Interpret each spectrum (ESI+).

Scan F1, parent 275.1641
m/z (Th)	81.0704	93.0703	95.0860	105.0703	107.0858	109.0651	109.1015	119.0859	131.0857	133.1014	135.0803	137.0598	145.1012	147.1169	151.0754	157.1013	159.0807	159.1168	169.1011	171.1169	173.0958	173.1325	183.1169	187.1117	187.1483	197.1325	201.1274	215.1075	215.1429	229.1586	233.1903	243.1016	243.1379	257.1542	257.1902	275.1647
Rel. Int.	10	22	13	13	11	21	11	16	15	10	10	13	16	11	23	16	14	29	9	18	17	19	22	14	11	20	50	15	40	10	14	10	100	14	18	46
ann	C6H9+	C7H9+	C7H11+	C8H9+	C8H11+	C7H9O+	C8H13+	C9H11+	C10H11+	C10H13+	C9H11O+	C8H9O2+	-	C11H15+	C9H11O2+	-	C11H11O+	C12H15+	C13H13+	C13H15+	-	C13H17+	C14H15+ (C3H8O3 lost)	C13H15O+ (C4H8O2 lost)	C14H19+ (C3H4O3 lost)	C15H17+ (C2H6O3 lost)	C14H17O+ (C3H6O2 lost)	C14H15O2+ (C3H8O lost)	C15H19O+ (C2H4O2 lost)	C16H21O+ (CH2O2 lost)	-	-	C16H19O2+ (CH4O lost)	C17H21O2+ (H2O lost)	-	C17H23O3+ precursor
Call: The ion is C17H23O3+. Estimated probability 1.00. Retention 10.1 min.

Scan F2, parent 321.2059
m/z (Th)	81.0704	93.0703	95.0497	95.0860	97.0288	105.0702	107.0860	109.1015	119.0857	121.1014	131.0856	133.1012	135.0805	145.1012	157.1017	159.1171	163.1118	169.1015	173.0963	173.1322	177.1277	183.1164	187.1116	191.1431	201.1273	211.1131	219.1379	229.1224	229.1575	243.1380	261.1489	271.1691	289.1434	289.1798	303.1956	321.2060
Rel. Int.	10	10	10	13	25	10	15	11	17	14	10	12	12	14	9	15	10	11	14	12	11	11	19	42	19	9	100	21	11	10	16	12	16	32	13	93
ann	C6H9+	C7H9+	C6H7O+	C7H11+	C5H5O2+	C8H9+	C8H11+	C8H13+	C9H11+	C9H13+	C10H11+	C10H13+	C9H11O+	-	-	C12H15+	C11H15O+	C13H13+	-	C13H17+	C12H17O+	-	C13H15O+	C13H19O+	C14H17O+	-	C14H19O2+	-	-	C16H19O2+ (C3H10O2 lost)	C16H21O3+ (C3H8O lost)	C18H23O2+ (CH6O2 lost)	-	C18H25O3+ (CH4O lost)	C19H27O3+ (H2O lost)	C19H29O4+ precursor
Call: The ion is C19H29O4+. Estimated probability 1.00. Retention 10.1 min.

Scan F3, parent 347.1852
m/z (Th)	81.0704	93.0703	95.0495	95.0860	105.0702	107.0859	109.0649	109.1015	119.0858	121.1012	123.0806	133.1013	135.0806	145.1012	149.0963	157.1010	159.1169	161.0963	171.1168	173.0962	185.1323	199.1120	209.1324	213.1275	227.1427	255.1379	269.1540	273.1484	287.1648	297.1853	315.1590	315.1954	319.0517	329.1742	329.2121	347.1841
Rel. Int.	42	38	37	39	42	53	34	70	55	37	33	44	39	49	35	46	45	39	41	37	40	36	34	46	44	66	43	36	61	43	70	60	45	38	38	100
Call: No annotation. Retention 10.1 min.

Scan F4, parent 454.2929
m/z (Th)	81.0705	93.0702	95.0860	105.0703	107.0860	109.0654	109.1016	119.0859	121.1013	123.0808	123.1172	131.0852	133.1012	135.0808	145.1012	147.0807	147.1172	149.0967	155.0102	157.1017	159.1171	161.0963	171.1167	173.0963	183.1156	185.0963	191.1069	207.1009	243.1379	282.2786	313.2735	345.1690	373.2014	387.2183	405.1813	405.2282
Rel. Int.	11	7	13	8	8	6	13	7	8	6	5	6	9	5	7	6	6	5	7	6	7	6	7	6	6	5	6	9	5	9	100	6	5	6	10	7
ann	C6H9+	C7H9+	C7H11+	C8H9+	C8H11+	C7H9O+	C8H13+	C9H11+	C9H13+	C8H11O+	C9H15+	C10H11+	C10H13+	C9H11O+	-	C10H11O+	C11H15+	C10H13O+	C3H8O5P+	-	C12H15+	C11H13O+	C13H15+	-	C7H20O3P+	C13H13O+	C12H15O2+	-	C16H19O2+	-	C19H37O3+	-	-	-	-	-
Call: Fragments are those of a lysophosphatidylethanolamine. Mass fits LPE 16:0, C21H44NO7P, as [M+H]+. Retention 10.2 min.

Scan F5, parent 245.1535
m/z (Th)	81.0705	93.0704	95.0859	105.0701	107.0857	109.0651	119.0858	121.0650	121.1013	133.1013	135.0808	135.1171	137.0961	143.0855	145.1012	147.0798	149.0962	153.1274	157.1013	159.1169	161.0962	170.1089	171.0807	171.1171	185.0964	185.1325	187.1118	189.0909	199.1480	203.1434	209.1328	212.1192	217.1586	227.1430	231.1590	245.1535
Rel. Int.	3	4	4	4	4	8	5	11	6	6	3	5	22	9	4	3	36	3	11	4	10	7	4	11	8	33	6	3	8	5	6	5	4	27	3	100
ann	C6H9+	C7H9+	C7H11+	C8H9+	C8H11+	C7H9O+	C9H11+	C8H9O+	C9H13+	C10H13+	C9H11O+	C10H15+	C9H13O+	C11H11+	-	-	C10H13O+ (C6H8O lost)	C10H17O+ (C6H4O lost)	-	C12H15+ (C4H6O2 lost)	C11H13O+ (C5H8O lost)	C13H14+•	C12H11O+ (C4H10O lost)	C13H15+ (C3H6O2 lost)	C13H13O+ (C3H8O lost)	C14H17+ (C2H4O2 lost)	C13H15O+ (C3H6O lost)	C12H13O2+ (C4H8 lost)	C15H19+ (CH2O2 lost)	C14H19O+ (C2H2O lost)	C16H17+ (2 H2O lost)	C15H16O+•	C15H21O+ (CO lost)	C16H19O+ (H2O lost)	-	C16H21O2+ precursor
Call: The ion is C16H21O2+. Estimated probability 1.00. Retention 10.2 min.

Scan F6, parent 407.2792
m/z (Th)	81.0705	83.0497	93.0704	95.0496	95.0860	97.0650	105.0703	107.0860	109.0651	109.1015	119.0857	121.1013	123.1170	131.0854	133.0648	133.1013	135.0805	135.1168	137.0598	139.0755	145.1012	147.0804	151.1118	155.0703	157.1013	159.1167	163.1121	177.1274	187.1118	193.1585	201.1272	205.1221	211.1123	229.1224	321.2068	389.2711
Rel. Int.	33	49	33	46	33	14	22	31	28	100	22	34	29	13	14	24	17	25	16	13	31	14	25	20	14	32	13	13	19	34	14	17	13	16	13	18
ann	C6H9+	C5H7O+	C7H9+	C6H7O+	C7H11+	C6H9O+	C8H9+	C8H11+	C7H9O+	C8H13+	C9H11+	C9H13+	C9H15+	C10H11+	C9H9O+	C10H13+	C9H11O+	C10H15+	C8H9O2+	C8H11O2+	-	C10H11O+	C10H15O+	C8H11O3+	-	C12H15+	C11H15O+	C12H17O+	C13H15O+	C13H21O+	C14H17O+	C13H17O2+	C15H15O+	-	C19H29O4+ (C5H10O lost)	C24H37O4+ (H2O lost)
Call: The ion is C24H39O5+. Estimated probability 1.00. Retention 10.2 min.

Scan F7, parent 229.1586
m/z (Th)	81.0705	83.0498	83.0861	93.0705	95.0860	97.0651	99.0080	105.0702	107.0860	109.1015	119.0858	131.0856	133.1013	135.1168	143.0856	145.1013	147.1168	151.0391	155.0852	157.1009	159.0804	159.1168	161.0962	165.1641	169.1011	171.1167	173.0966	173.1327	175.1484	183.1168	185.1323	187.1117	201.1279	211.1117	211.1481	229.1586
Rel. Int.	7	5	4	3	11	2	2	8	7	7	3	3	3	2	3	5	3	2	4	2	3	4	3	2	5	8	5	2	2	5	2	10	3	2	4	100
ann	C6H9+	C5H7O+	C6H11+	C7H9+	C7H11+	C6H9O+	-	C8H9+	C8H11+	C8H13+	C9H11+	C10H11+ (C6H10O lost)	C10H13+ (C6H8O lost)	C10H15+ (C6H6O lost)	C11H11+ (C5H10O lost)	-	C11H15+ (C5H6O lost)	-	C12H11+ (C4H10O lost)	-	C11H11O+ (C5H10 lost)	C12H15+ (C4H6O lost)	C11H13O+ (C5H8 lost)	-	C13H13+ (C3H8O lost)	C13H15+ (C3H6O lost)	-	C13H17+ (C3H4O lost)	C13H19+ (C3H2O lost)	C14H15+ (C2H6O lost)	C14H17+ (C2H4O lost)	C13H15O+ (C3H6 lost)	C14H17O+ (C2H4 lost)	-	C16H19+ (H2O lost)	C16H21O+ precursor
Call: The ion is C16H21O+. Estimated probability 1.00. Retention 10.2 min.

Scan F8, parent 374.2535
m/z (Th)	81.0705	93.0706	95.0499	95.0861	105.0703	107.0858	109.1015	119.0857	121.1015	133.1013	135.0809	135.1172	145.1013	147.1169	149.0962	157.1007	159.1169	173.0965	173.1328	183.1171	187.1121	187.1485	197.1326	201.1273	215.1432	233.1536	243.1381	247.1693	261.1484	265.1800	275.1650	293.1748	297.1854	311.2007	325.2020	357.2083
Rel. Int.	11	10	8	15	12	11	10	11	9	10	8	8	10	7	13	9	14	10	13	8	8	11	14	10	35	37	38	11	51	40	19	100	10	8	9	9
ann	C6H9+	C7H9+	C6H7O+	C7H11+	C8H9+	C8H11+	C8H13+	C9H11+	C9H13+	C10H13+	C9H11O+	C10H15+	-	C11H15+	C10H13O+	-	C12H15+	-	C13H17+	C14H15+	C13H15O+	C14H19+	C15H17+	C14H17O+	-	-	C16H19O2+	C16H23O2+	C16H21O3+	C16H25O3+	C17H23O3+ (C2H13NO3 lost)	C17H25O4+ (C2H11NO2 lost)	-	-	C18H29O5+ (CH7NO lost)	-
Call: Ion C19H36NO6+, likely [M+NH4]+ of C19H32O6; structure open. Estimated probability 0.97. Retention 10.2 min.

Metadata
Source given for the study: environmental samples
Instrument: Q Exactive
Study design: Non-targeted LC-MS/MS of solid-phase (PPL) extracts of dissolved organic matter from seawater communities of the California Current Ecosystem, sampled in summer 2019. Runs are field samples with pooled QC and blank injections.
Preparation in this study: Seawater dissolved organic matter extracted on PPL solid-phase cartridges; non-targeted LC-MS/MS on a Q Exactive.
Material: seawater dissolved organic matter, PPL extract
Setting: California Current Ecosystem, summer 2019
Extract: PPL solid-phase extraction
Study: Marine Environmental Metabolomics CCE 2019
